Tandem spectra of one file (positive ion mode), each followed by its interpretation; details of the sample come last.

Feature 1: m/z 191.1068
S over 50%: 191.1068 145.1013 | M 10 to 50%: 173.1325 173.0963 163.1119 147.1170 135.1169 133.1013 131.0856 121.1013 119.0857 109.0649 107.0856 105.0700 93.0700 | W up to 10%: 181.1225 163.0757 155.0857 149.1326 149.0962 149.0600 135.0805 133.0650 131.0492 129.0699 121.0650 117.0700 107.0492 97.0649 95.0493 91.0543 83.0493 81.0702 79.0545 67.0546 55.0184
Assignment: Ion formula C12H15O2+; adduct and structure open. RT = 3.1 min.
Peak assignments: 55.0184 C3H3O+; 67.0546 C5H7+; 79.0545 C6H7+; 81.0702 C6H9+; 83.0493 C5H7O+; 91.0543 C7H7+; 93.0700 C7H9+; 95.0493 C6H7O+; 97.0649 C6H9O+; 105.0700 C8H9+; 107.0492 C7H7O+; 107.0856 C8H11+; 109.0649 C7H9O+; 117.0700 C9H9+; 119.0857 C9H11+; 121.0650 C8H9O+; 121.1013 C9H13+; 129.0699 C10H9+; 131.0492 C9H7O+; 131.0856 C10H11+; 133.0650 C9H9O+; 133.1013 C10H13+; 135.0805 C9H11O+; 135.1169 C10H15+; 145.1013 C11H13+; 147.1170 C11H15+; 149.0600 C9H9O2+; 149.0962 C10H13O+; 155.0857 C12H11+; 163.0757 C10H11O2+; 163.1119 C11H15O+; 173.0963 C12H13O+; 191.1068 precursor

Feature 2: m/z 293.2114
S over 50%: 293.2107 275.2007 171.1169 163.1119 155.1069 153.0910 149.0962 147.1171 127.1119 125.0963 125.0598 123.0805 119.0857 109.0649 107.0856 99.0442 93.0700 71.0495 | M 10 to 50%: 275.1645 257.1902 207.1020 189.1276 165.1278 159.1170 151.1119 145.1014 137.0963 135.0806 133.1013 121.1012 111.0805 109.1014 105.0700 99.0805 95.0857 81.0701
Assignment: Ion formula C18H29O3+; adduct and structure open. RT = 3.2 min.
Peak assignments: 71.0495 C4H7O+; 81.0701 C6H9+; 93.0700 C7H9+; 95.0857 C7H11+; 99.0442 C5H7O2+; 99.0805 C6H11O+; 105.0700 C8H9+; 107.0856 C8H11+; 109.0649 C7H9O+; 109.1014 C8H13+; 111.0805 C7H11O+; 119.0857 C9H11+; 121.1012 C9H13+; 123.0805 C8H11O+; 125.0598 C7H9O2+; 125.0963 C8H13O+; 127.1119 C8H15O+; 133.1013 C10H13+; 135.0806 C9H11O+; 137.0963 C9H13O+; 145.1014 C11H13+; 147.1171 C11H15+; 149.0962 C10H13O+; 151.1119 C10H15O+; 153.0910 C9H13O2+; 155.1069 C9H15O2+; 159.1170 C12H15+; 163.1119 C11H15O+; 165.1278 C11H17O+; 189.1276 C13H17O+; 207.1020 C12H15O3+; 257.1902 C18H25O+; 275.2007 C18H27O2+; 293.2107 precursor

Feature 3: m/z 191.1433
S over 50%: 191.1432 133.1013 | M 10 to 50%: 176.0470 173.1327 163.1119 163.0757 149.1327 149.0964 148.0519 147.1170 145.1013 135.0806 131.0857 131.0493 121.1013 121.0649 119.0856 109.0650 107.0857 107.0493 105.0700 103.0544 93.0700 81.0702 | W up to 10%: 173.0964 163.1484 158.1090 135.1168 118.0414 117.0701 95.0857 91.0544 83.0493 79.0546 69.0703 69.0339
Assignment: Ion formula C13H19O+; adduct and structure open. RT = 3.2 min.
Peak assignments: 69.0339 C4H5O+; 69.0703 C5H9+; 79.0546 C6H7+; 81.0702 C6H9+; 83.0493 C5H7O+; 91.0544 C7H7+; 93.0700 C7H9+; 95.0857 C7H11+; 103.0544 C8H7+; 105.0700 C8H9+; 107.0493 C7H7O+; 107.0857 C8H11+; 109.0650 C7H9O+; 117.0701 C9H9+; 119.0856 C9H11+; 121.0649 C8H9O+; 121.1013 C9H13+; 131.0857 C10H11+; 133.1013 C10H13+; 135.0806 C9H11O+; 135.1168 C10H15+; 145.1013 C11H13+; 147.1170 C11H15+; 149.0964 C10H13O+; 149.1327 C11H17+; 163.1119 C11H15O+; 163.1484 C12H19+; 173.1327 C13H17+; 191.1432 precursor

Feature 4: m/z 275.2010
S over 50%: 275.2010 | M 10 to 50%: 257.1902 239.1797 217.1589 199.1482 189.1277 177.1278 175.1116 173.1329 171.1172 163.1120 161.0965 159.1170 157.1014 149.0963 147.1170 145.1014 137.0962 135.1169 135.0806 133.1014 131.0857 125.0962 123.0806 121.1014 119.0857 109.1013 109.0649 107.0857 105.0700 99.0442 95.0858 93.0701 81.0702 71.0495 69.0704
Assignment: Ion formula C18H27O2+; adduct and structure open. RT = 3.2 min.
Peak assignments: 69.0704 C5H9+; 71.0495 C4H7O+; 81.0702 C6H9+; 93.0701 C7H9+; 95.0858 C7H11+; 99.0442 C5H7O2+; 105.0700 C8H9+; 107.0857 C8H11+; 109.0649 C7H9O+; 109.1013 C8H13+; 119.0857 C9H11+; 121.1014 C9H13+; 123.0806 C8H11O+; 125.0962 C8H13O+; 131.0857 C10H11+; 133.1014 C10H13+; 135.0806 C9H11O+; 135.1169 C10H15+; 137.0962 C9H13O+; 145.1014 C11H13+; 147.1170 C11H15+; 149.0963 C10H13O+; 157.1014 C12H13+; 159.1170 C12H15+; 161.0965 C11H13O+; 163.1120 C11H15O+; 171.1172 C13H15+; 173.1329 C13H17+; 175.1116 C12H15O+; 177.1278 C12H17O+; 189.1277 C13H17O+; 199.1482 C15H19+; 217.1589 C15H21O+; 239.1797 C18H23+; 257.1902 C18H25O+; 275.2010 precursor

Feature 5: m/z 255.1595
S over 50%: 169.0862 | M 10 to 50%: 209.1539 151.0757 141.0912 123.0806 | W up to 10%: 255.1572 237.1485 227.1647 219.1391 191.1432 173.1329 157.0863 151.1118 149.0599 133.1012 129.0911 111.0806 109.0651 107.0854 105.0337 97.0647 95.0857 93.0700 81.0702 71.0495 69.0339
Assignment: Ion formula C14H23O4+; adduct and structure open. RT = 3.2 min.
Peak assignments: 69.0339 C4H5O+; 95.0857 C7H11+; 123.0806 C8H11O+; 141.0912 C8H13O2+; 151.0757 C9H11O2+; 169.0862 C9H13O3+; 209.1539 C13H21O2+; 255.1572 precursor

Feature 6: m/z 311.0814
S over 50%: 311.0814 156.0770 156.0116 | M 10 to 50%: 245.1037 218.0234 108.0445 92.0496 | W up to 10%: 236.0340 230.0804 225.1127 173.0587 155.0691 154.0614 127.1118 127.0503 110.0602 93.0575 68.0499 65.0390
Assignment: [M+H]+, C12H14N4O4S, COc1cc(NS(=O)(=O)c2ccc(N)cc2)nc(OC)n1, Sulfadimethoxine [level 2] The isomer Sulfadoxine (COc1ncnc(NS(=O)(=O)c2ccc(N)cc2)c1OC) fits about as well. Belongs to Benzene and substituted derivatives. RT = 3.2 min.
Peak assignments: 65.0390 C5H5+; 92.0496 C6H6N+; 108.0445 C6H6NO+; 110.0602 C6H8NO+; 127.0503 C5H7N2O2+; 154.0614 C6H8N3O2+; 156.0116 C6H6NO2S+; 156.0770 C6H10N3O2+; 218.0234 C6H8N3O4S+; 245.1037 C12H13N4O2+; 311.0814 precursor

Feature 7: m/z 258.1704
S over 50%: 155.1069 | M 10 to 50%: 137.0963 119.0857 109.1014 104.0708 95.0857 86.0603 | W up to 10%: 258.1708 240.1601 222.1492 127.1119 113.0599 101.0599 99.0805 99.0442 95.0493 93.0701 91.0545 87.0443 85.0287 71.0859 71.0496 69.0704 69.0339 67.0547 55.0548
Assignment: Likely formula C13H23NO4 ([M+H]+, ion C13H24NO4+). RT = 3.3 min.
Peak assignments: 67.0547 C5H7+; 85.0287 C4H5O2+; 86.0603 C4H8NO+; 87.0443 C4H7O2+; 93.0701 C7H9+; 95.0857 C7H11+; 104.0708 C4H10NO2+; 109.1014 C8H13+; 113.0599 C6H9O2+; 119.0857 C9H11+; 137.0963 C9H13O+; 155.1069 C9H15O2+; 240.1601 C13H22NO3+; 258.1708 precursor

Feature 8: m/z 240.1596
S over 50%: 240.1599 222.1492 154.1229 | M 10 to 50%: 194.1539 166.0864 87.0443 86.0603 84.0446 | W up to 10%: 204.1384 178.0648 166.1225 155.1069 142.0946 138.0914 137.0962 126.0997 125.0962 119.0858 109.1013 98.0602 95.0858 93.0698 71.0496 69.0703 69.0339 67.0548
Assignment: Likely formula C13H21NO3 ([M+H]+, ion C13H22NO3+). RT = 3.3 min.
Peak assignments: 84.0446 C4H6NO+; 86.0603 C4H8NO+; 87.0443 C4H7O2+; 98.0602 C5H8NO+; 109.1013 C8H13+; 137.0962 C9H13O+; 154.1229 C9H16NO+; 166.0864 C9H12NO2+; 194.1539 C12H20NO+; 222.1492 C13H20NO2+; 240.1599 precursor

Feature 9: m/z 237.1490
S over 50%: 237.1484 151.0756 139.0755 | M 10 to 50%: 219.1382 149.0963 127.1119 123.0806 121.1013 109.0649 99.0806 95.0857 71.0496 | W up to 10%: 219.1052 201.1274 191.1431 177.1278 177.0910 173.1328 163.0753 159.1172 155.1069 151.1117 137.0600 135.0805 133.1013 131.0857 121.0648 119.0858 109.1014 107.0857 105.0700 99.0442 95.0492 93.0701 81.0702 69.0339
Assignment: Ion formula C14H21O3+; adduct and structure open. RT = 3.3 min.
Peak assignments: 69.0339 C4H5O+; 71.0496 C4H7O+; 81.0702 C6H9+; 93.0701 C7H9+; 95.0492 C6H7O+; 95.0857 C7H11+; 99.0442 C5H7O2+; 99.0806 C6H11O+; 105.0700 C8H9+; 107.0857 C8H11+; 109.0649 C7H9O+; 109.1014 C8H13+; 119.0858 C9H11+; 121.0648 C8H9O+; 121.1013 C9H13+; 123.0806 C8H11O+; 127.1119 C8H15O+; 131.0857 C10H11+; 133.1013 C10H13+; 135.0805 C9H11O+; 137.0600 C8H9O2+; 139.0755 C8H11O2+; 149.0963 C10H13O+; 151.0756 C9H11O2+; 151.1117 C10H15O+; 155.1069 C9H15O2+; 159.1172 C12H15+; 163.0753 C10H11O2+; 173.1328 C13H17+; 177.0910 C11H13O2+; 177.1278 C12H17O+; 191.1431 C13H19O+; 201.1274 C14H17O+; 219.1382 C14H19O2+; 237.1484 precursor

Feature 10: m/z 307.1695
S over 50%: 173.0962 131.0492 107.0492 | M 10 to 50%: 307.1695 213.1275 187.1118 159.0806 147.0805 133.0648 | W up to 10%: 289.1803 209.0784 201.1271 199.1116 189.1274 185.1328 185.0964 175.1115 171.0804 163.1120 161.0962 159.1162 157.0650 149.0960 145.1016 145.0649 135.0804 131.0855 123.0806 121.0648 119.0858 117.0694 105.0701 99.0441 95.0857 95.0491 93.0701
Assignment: Ion formula C21H23O2+; adduct and structure open. RT = 3.4 min.
Peak assignments: 107.0492 C7H7O+; 121.0648 C8H9O+; 131.0492 C9H7O+; 133.0648 C9H9O+; 147.0805 C10H11O+; 159.0806 C11H11O+; 171.0804 C12H11O+; 173.0962 C12H13O+; 187.1118 C13H15O+; 189.1274 C13H17O+; 213.1275 C15H17O+; 307.1695 precursor

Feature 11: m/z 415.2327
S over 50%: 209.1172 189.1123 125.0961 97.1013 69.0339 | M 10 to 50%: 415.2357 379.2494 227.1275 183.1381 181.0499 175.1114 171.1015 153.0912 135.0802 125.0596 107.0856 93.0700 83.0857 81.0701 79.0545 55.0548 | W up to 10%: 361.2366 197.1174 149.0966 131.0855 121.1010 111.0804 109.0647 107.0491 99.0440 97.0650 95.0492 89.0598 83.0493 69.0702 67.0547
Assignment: Likely formula C21H34O8 ([M+H]+, ion C21H35O8+). RT = 3.4 min.
Peak assignments: 55.0548 C4H7+; 67.0547 C5H7+; 69.0339 C4H5O+; 69.0702 C5H9+; 79.0545 C6H7+; 81.0701 C6H9+; 83.0493 C5H7O+; 83.0857 C6H11+; 89.0598 C4H9O2+; 93.0700 C7H9+; 95.0492 C6H7O+; 97.0650 C6H9O+; 97.1013 C7H13+; 99.0440 C5H7O2+; 107.0491 C7H7O+; 107.0856 C8H11+; 109.0647 C7H9O+; 111.0804 C7H11O+; 121.1010 C9H13+; 125.0596 C7H9O2+; 125.0961 C8H13O+; 131.0855 C10H11+; 135.0802 C9H11O+; 149.0966 C10H13O+; 153.0912 C9H13O2+; 171.1015 C9H15O3+; 175.1114 C12H15O+; 181.0499 C9H9O4+; 183.1381 C11H19O2+; 189.1123 C9H17O4+; 197.1174 C11H17O3+; 209.1172 C12H17O3+; 227.1275 C12H19O4+; 415.2357 precursor

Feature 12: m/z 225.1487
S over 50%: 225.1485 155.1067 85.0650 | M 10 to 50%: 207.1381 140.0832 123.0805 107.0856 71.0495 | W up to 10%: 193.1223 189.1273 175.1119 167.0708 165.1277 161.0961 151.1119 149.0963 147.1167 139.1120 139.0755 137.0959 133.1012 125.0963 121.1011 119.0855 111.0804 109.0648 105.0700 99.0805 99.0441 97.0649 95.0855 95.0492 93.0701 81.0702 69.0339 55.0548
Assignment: Ion formula C13H21O3+; adduct and structure open. RT = 3.4 min.
Peak assignments: 55.0548 C4H7+; 69.0339 C4H5O+; 71.0495 C4H7O+; 81.0702 C6H9+; 85.0650 C5H9O+; 95.0492 C6H7O+; 95.0855 C7H11+; 99.0441 C5H7O2+; 107.0856 C8H11+; 109.0648 C7H9O+; 119.0855 C9H11+; 121.1011 C9H13+; 123.0805 C8H11O+; 133.1012 C10H13+; 139.0755 C8H11O2+; 147.1167 C11H15+; 149.0963 C10H13O+; 151.1119 C10H15O+; 155.1067 C9H15O2+; 165.1277 C11H17O+; 167.0708 C9H11O3+; 175.1119 C12H15O+; 207.1381 C13H19O2+; 225.1485 precursor

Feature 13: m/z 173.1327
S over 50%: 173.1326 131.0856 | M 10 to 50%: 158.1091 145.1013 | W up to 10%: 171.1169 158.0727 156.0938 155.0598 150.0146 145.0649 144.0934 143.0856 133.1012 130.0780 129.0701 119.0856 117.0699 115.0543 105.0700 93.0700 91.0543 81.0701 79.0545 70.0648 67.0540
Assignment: Ion formula C13H17+; adduct and structure open. RT = 3.4 min.
Peak assignments: 91.0543 C7H7+; 105.0700 C8H9+; 115.0543 C9H7+; 117.0699 C9H9+; 119.0856 C9H11+; 129.0701 C10H9+; 131.0856 C10H11+; 143.0856 C11H11+; 145.1013 C11H13+; 158.1091 C12H14+•; 173.1326 precursor

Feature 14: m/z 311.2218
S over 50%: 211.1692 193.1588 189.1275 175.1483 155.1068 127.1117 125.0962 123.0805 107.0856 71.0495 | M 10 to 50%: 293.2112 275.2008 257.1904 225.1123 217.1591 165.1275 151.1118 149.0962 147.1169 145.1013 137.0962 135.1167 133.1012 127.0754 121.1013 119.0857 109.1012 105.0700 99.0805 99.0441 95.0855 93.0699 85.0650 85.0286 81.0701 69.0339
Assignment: Ion formula C18H31O4+; adduct and structure open. RT = 3.4 min.
Peak assignments: 69.0339 C4H5O+; 71.0495 C4H7O+; 81.0701 C6H9+; 85.0286 C4H5O2+; 85.0650 C5H9O+; 93.0699 C7H9+; 95.0855 C7H11+; 99.0441 C5H7O2+; 99.0805 C6H11O+; 105.0700 C8H9+; 107.0856 C8H11+; 109.1012 C8H13+; 119.0857 C9H11+; 121.1013 C9H13+; 123.0805 C8H11O+; 125.0962 C8H13O+; 127.0754 C7H11O2+; 127.1117 C8H15O+; 133.1012 C10H13+; 135.1167 C10H15+; 137.0962 C9H13O+; 145.1013 C11H13+; 147.1169 C11H15+; 149.0962 C10H13O+; 151.1118 C10H15O+; 155.1068 C9H15O2+; 165.1275 C11H17O+; 175.1483 C13H19+; 193.1588 C13H21O+; 211.1692 C13H23O2+; 217.1591 C15H21O+; 225.1123 C12H17O4+; 257.1904 C18H25O+; 275.2008 C18H27O2+; 293.2112 C18H29O3+

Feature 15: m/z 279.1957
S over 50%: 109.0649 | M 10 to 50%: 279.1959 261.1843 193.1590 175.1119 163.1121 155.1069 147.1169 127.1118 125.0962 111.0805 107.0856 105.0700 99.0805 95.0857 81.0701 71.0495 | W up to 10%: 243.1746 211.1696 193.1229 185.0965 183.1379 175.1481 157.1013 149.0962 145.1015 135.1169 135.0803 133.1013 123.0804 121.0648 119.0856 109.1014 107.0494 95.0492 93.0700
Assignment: Ion formula C17H27O3+; adduct and structure open. RT = 3.5 min.
Peak assignments: 71.0495 C4H7O+; 81.0701 C6H9+; 93.0700 C7H9+; 95.0492 C6H7O+; 95.0857 C7H11+; 99.0805 C6H11O+; 105.0700 C8H9+; 107.0494 C7H7O+; 107.0856 C8H11+; 109.0649 C7H9O+; 109.1014 C8H13+; 111.0805 C7H11O+; 119.0856 C9H11+; 121.0648 C8H9O+; 123.0804 C8H11O+; 125.0962 C8H13O+; 127.1118 C8H15O+; 133.1013 C10H13+; 135.0803 C9H11O+; 135.1169 C10H15+; 145.1015 C11H13+; 147.1169 C11H15+; 149.0962 C10H13O+; 155.1069 C9H15O2+; 163.1121 C11H15O+; 175.1119 C12H15O+; 175.1481 C13H19+; 183.1379 C11H19O2+; 193.1229 C12H17O2+; 193.1590 C13H21O+; 211.1696 C13H23O2+; 243.1746 C17H23O+; 261.1843 C17H25O2+; 279.1959 precursor

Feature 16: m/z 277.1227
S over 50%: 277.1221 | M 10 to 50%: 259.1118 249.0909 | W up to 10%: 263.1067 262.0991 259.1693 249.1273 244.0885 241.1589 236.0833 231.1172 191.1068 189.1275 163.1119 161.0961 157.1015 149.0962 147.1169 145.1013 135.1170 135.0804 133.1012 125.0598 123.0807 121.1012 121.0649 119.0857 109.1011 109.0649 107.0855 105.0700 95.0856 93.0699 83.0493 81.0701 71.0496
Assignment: Ion formula C19H17O2+; adduct and structure open. RT = 3.5 min.
Peak assignments: 71.0496 C4H7O+; 81.0701 C6H9+; 83.0493 C5H7O+; 93.0699 C7H9+; 95.0856 C7H11+; 105.0700 C8H9+; 107.0855 C8H11+; 109.0649 C7H9O+; 119.0857 C9H11+; 121.0649 C8H9O+; 123.0807 C8H11O+; 125.0598 C7H9O2+; 135.0804 C9H11O+; 145.1013 C11H13+; 157.1015 C12H13+; 161.0961 C11H13O+; 231.1172 C18H15+; 236.0833 C16H12O2+•; 249.0909 C17H13O2+; 249.1273 C18H17O+; 259.1118 C19H15O+; 262.0991 C18H14O2+•; 263.1067 C18H15O2+; 277.1221 precursor

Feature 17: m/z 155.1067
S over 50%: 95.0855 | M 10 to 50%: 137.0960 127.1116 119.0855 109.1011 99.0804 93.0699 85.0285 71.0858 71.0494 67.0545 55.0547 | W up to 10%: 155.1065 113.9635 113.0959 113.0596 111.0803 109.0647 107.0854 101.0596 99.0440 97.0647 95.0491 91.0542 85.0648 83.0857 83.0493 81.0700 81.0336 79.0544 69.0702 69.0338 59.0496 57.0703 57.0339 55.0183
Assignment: Ion formula C9H15O2+; adduct and structure open. RT = 3.5 min.
Peak assignments: 55.0547 C4H7+; 57.0339 C3H5O+; 67.0545 C5H7+; 69.0338 C4H5O+; 69.0702 C5H9+; 71.0494 C4H7O+; 71.0858 C5H11+; 81.0336 C5H5O+; 81.0700 C6H9+; 85.0285 C4H5O2+; 91.0542 C7H7+; 93.0699 C7H9+; 95.0491 C6H7O+; 95.0855 C7H11+; 99.0440 C5H7O2+; 99.0804 C6H11O+; 101.0596 C5H9O2+; 109.1011 C8H13+; 113.0596 C6H9O2+; 119.0855 C9H11+; 127.1116 C8H15O+; 137.0960 C9H13O+; 155.1065 precursor

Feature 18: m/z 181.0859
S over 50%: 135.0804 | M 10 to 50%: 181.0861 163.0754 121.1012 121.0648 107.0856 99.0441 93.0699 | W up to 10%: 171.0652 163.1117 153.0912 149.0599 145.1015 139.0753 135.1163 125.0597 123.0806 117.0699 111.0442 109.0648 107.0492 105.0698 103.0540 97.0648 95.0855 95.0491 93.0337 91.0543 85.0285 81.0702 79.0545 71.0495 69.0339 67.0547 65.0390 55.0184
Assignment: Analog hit: Phloroglucinol | Oc1cc(O)cc(O)c1 | [M+H]+ | delta +54.0470 | +C4H6. That gives C10H12O3 ([M+H]+). The formula is firmer than the structure. RT = 3.5 min.
Peak assignments: 71.0495 C4H7O+; 99.0441 C5H7O2+; 107.0856 C8H11+; 121.0648 C8H9O+; 135.0804 C9H11O+; 153.0912 C9H13O2+; 163.0754 C10H11O2+; 181.0861 precursor

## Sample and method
Source: Homo sapiens
MS platform: Q Exactive
Study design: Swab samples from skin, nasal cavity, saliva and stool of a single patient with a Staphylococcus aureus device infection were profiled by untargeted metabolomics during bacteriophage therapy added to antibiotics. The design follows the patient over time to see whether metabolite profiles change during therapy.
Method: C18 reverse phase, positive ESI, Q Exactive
Extract: methanol-water (4:1)
Material: saliva swab
Treatment: bacteriophage therapy with antibiotics
Time: day 32
Clinical group: Staphylococcus aureus device infection
Study: Bacteriophage
Accession: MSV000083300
